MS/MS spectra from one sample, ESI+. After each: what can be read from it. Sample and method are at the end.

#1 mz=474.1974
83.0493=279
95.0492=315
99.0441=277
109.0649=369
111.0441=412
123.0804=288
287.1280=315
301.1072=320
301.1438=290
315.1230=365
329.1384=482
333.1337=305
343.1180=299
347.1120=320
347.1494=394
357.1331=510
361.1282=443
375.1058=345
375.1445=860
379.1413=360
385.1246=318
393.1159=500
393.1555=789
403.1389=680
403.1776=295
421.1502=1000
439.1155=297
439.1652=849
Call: Ion C21H32NO11+, likely [M+NH4]+ of C21H28O11; structure open. It comes off at 4.4 min.

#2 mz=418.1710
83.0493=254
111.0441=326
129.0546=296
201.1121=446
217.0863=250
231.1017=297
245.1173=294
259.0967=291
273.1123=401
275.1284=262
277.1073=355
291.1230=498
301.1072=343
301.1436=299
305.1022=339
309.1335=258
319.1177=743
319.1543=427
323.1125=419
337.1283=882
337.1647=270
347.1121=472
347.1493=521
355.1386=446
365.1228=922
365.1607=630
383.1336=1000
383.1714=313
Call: Fragments: 383.1336 C18H23O9+, 365.1228 C18H21O8+, 347.1121 C18H19O7+, 337.1283 C17H21O7+, 319.1177 C17H19O6+, 291.1230 C16H19O5+. Ion C18H28NO10+, likely [M+NH4]+ of C18H24O10; structure open. It comes off at 4.4 min.

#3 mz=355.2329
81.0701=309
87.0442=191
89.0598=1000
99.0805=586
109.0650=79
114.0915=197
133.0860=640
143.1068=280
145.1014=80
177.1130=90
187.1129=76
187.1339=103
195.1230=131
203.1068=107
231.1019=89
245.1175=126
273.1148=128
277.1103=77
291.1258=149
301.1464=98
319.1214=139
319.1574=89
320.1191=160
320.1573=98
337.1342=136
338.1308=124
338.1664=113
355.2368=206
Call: Ion C16H35O8+, likely [M+H]+ of C16H34O8; structure open. It comes off at 4.5 min.

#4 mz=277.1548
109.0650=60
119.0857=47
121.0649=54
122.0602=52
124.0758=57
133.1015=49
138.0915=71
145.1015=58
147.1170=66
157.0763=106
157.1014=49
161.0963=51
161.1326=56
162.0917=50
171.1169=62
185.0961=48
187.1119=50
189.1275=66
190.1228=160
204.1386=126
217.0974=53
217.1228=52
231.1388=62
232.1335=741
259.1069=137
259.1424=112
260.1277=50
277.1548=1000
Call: Assigned ions: 232.1335 C14H18NO2+, 204.1386 C13H18NO+, 190.1228 C12H16NO+, 189.1275 C13H17O+, 157.0763 C10H9N2+, 138.0915 C8H12NO+. Ion C15H21N2O3+, likely [M+H]+ of C15H20N2O3; structure open. It comes off at 4.5 min.

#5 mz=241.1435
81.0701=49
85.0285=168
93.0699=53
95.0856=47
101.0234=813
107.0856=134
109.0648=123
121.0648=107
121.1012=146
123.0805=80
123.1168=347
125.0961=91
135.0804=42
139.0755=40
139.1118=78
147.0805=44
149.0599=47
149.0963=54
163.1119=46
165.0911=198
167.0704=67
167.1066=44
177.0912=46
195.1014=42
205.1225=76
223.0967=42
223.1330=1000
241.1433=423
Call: Fragments: 223.1330 C13H19O3+, 101.0234 C4H5O3+. Ion C13H21O4+, likely [M+H]+ of C13H20O4; structure open. It comes off at 4.5 min.

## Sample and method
Source given for the study: environmental samples
Mass spectrometer: Q Exactive
Preparation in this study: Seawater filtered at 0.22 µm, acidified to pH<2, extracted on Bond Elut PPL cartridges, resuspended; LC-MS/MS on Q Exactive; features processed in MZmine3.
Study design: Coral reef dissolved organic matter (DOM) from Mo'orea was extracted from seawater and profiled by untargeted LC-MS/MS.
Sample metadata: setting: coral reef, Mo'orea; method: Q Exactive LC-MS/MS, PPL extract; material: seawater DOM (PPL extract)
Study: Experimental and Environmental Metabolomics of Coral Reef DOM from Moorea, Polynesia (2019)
